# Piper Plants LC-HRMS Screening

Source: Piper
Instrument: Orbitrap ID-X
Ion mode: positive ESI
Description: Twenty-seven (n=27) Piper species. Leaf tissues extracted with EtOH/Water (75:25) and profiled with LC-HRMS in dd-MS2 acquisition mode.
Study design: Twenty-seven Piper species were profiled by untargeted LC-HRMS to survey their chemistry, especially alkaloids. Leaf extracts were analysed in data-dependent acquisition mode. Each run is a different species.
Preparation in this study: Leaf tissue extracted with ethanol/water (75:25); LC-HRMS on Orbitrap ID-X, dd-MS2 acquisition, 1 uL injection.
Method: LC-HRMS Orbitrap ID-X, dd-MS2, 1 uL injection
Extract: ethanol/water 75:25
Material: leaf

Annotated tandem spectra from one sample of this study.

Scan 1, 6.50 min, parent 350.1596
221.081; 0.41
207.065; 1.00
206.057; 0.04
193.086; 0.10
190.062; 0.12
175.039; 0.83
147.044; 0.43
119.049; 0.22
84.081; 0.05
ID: Composition C18H24NO6+; not identified further. Class: Cinnamic acids and derivatives. Estimated probability 0.98.

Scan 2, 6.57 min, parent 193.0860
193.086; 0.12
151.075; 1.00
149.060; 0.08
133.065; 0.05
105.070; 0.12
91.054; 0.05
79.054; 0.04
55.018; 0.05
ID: Composition C11H13O3+; not identified further. Estimated probability 1.00.

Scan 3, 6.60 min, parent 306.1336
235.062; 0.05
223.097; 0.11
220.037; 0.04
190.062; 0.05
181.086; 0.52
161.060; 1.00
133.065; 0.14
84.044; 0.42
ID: Peaks explained: 181.086 C10H13O3+, 161.060 C10H9O2+, 133.065 C9H9O+, 84.044 C4H6NO+. Ion C16H20NO5+, likely [M+H]+ of C16H19NO5; structure open. Estimated probability 0.91.
Candidates for C16H19NO5 [M+H]+, with the chance of each: 1-[3-(3,4,5-trimethoxyphenyl)propanoyl]-2H-pyrrol-5-one, COc1cc(CCC(=O)N2CC=CC2=O)cc(OC)c1OC, p=0.14; other, p=0.86

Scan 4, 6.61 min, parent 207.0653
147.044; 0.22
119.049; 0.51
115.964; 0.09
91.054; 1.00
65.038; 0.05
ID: Composition C11H11O4+; not identified further. Class: Cinnamic acids and derivatives. Estimated probability 1.00.

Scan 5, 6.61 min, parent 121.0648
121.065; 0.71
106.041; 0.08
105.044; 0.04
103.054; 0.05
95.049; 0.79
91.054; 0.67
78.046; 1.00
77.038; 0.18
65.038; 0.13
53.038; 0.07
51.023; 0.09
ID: Fragment formulas: 95.049 C6H7O+, 91.054 C7H7+. Composition C8H9O+; not identified further. Estimated probability 1.00.

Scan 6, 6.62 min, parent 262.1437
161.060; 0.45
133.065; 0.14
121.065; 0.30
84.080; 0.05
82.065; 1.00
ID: Fragment formulas: 161.060 C10H9O2+, 82.065 C5H8N+. Composition C15H20NO3+; not identified further. Estimated probability 0.99.

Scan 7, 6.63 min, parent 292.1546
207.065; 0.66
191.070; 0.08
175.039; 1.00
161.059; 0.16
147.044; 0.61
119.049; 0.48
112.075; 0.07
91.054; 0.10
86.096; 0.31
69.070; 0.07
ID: Main product ions: 207.065 C11H11O4+, 175.039 C10H7O3+. Composition C16H22NO4+; not identified further. Class: Cinnamic acids and derivatives. Estimated probability 1.00.

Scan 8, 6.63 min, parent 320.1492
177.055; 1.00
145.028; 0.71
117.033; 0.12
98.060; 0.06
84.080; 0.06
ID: Composition C17H22NO5+; not identified further. Estimated probability 0.99.

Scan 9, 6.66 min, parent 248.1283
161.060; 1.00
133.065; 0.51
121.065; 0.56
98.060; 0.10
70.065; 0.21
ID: Fragment formulas: 161.060 C10H9O2+, 133.065 C9H9O+, 121.065 C8H9O+, 70.065 C4H8N+. Ion C14H18NO3+, likely [M+H]+ of C14H17NO3; structure open. Estimated probability 0.71.

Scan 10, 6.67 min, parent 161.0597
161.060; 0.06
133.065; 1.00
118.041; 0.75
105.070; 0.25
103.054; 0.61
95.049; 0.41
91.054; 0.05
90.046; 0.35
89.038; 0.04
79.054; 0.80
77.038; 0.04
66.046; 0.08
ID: Composition C10H9O2+; not identified further. Estimated probability 0.99.

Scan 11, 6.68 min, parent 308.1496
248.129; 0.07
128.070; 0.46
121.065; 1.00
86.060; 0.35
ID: Composition C16H22NO5+; not identified further. Class: Phenol ethers. Estimated probability 1.00.

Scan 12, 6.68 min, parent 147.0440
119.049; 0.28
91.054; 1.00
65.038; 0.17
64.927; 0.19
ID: Main product ions: 119.049 C8H7O+, 91.054 C7H7+, 65.038 C5H5+. Composition C9H7O2+; not identified further. Estimated probability 1.00.

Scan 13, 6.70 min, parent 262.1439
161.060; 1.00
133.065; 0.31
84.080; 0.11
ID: Composition C15H20NO3+; not identified further. Class: Cinnamic acids and derivatives. Estimated probability 1.00.

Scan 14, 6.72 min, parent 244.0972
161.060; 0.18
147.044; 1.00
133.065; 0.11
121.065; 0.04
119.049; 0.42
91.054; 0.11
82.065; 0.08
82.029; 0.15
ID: Tentative composition C14H14NO3+. Estimated probability 0.71.
Candidates for C14H13NO3 [M+H]+, with the chance of each: O=C1C=CCCN1C(=O)C=Cc1ccc(O)cc1, p=0.11; other, p=0.89

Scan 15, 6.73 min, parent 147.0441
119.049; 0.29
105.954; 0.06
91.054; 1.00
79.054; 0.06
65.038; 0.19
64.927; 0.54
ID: Composition C9H7O2+; not identified further. Estimated probability 1.00.

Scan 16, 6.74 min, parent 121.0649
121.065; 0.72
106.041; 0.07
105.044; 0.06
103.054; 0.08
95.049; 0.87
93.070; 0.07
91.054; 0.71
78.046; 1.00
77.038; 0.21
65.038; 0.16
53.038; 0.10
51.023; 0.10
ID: Composition C8H9O+; not identified further. Estimated probability 1.00.

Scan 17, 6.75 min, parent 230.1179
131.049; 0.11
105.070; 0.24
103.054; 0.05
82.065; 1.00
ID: Ion C14H16NO2+, likely [M+H]+ of C14H15NO2; structure open. Estimated probability 0.75.
Candidates for C14H15NO2 [M+H]+, with the chance of each: O=C1C(c2ccccc2)COC2CCC=CN12 (in silico), p=0.07; O=C1OCC(c2ccccc2)N2CCCC=C12, p=0.04; other, p=0.89

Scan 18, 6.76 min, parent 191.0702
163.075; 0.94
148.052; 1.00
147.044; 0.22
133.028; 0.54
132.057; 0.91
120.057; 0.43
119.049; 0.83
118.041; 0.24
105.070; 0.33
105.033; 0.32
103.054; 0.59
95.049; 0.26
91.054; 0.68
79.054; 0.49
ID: Fragments: 163.075 C10H11O2+, 119.049 C8H7O+, 91.054 C7H7+. Composition C11H11O3+; not identified further. Class: Cinnamic acids and derivatives. Estimated probability 1.00.

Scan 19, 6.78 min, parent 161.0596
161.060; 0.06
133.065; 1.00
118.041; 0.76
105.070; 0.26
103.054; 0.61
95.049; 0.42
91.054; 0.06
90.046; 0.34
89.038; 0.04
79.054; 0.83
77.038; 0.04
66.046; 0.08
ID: Composition C10H9O2+; not identified further. Estimated probability 0.99. May be an in-source fragment of 14.

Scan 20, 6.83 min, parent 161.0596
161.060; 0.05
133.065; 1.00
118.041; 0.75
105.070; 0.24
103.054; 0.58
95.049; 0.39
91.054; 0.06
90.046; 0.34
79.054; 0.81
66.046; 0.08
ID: The precursor loses CO (carbon monoxide) to 133.065. [M+H-H2O]+ of 4-Methoxycinnamic acid (C10H10O3); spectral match. c1cc(C=CC(=O)O)ccc1OC. Compound class: Phenylpropanoids and polyketides / Cinnamic acids and derivatives.

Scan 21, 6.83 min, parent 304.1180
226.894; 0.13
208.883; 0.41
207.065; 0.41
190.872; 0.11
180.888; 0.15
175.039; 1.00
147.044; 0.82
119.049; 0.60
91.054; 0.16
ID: Composition C16H18NO5+; not identified further. Class: Cinnamic acids and derivatives. Estimated probability 1.00.

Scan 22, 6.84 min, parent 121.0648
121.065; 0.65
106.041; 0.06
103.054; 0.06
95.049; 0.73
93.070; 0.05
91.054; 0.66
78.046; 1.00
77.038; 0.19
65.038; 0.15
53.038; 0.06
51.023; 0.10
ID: Fragments: 95.049 C6H7O+, 91.054 C7H7+, 77.038 C6H5+, 65.038 C5H5+. Composition C8H9O+; not identified further. Possibly formed in the source. Estimated probability 1.00.

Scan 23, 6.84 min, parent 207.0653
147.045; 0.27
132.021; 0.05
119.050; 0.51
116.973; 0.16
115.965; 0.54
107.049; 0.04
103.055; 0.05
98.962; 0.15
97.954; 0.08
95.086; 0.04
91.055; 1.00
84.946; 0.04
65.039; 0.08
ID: Composition C11H11O4+; not identified further. Estimated probability 1.00.
Candidates, with the chance of each: Sinapic acid, COc1cc(C=CC(=O)O)cc(OC)c1O as [M+H-H2O]+, p=0.30; 3-(4-hydroxy-3,5-dimethoxyphenyl)prop-2-ynal, COc1cc(C#CC=O)cc(OC)c1O as [M+H]+, p=0.06; other, p=0.64

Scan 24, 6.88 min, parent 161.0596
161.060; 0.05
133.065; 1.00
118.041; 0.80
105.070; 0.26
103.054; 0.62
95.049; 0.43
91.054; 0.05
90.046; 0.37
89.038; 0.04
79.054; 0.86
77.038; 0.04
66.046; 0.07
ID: Composition C10H9O2+; not identified further. Estimated probability 0.99.

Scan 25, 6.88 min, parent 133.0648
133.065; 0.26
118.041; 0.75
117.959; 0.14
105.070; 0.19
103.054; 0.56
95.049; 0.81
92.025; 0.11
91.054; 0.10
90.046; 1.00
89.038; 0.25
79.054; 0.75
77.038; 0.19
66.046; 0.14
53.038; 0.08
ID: Composition C9H9O+; not identified further. Class: Phenol ethers. Possibly formed in the source. Estimated probability 1.00. Co-elutes with 20, which gives this ion as a fragment: possibly formed in the source.

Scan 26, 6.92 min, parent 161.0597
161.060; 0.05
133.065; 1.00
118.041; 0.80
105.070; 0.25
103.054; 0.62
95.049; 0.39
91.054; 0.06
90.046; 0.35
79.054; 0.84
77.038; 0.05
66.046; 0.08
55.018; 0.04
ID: Composition C10H9O2+; not identified further. Estimated probability 0.99.

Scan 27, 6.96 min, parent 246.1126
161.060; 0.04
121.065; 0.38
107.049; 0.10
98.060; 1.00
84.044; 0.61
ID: Composition C14H16NO3+; not identified further. Estimated probability 1.00.

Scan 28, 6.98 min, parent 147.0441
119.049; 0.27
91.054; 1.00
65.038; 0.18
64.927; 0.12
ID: Composition C9H7O2+; not identified further. Possibly formed in the source. Estimated probability 1.00.

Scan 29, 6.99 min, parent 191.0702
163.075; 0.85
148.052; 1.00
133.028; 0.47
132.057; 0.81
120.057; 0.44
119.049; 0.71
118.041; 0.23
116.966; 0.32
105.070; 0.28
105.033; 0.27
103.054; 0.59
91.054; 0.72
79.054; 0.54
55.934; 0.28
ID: Composition C11H11O3+; not identified further. Class: Cinnamic acids and derivatives. Possibly formed in the source. Estimated probability 1.00.

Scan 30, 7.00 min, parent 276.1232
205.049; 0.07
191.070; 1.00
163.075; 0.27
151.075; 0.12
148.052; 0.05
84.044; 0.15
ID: Peaks explained: 191.070 C11H11O3+, 163.075 C10H11O2+, 151.075 C9H11O2+, 84.044 C4H6NO+. Ion C15H18NO4+, likely [M+H]+ of C15H17NO4; structure open. Estimated probability 0.86.

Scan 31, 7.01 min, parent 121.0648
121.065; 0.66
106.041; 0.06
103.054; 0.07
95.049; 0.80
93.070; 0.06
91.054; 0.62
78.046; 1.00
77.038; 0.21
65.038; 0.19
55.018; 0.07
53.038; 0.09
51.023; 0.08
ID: Composition C8H9O+; not identified further. Estimated probability 1.00.

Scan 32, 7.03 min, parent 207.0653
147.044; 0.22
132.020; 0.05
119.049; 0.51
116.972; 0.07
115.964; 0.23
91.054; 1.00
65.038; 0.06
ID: Composition C11H11O4+; not identified further. Class: Cinnamic acids and derivatives. Estimated probability 1.00.

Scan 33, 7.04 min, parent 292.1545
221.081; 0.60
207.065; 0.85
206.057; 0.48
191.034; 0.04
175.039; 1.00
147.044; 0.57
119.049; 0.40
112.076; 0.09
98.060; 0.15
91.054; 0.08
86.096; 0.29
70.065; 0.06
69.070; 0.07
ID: Fragments: 221.081 C12H13O4+, 207.065 C11H11O4+, 175.039 C10H7O3+. Composition C16H22NO4+; not identified further. Class: Cinnamic acids and derivatives. Estimated probability 1.00.
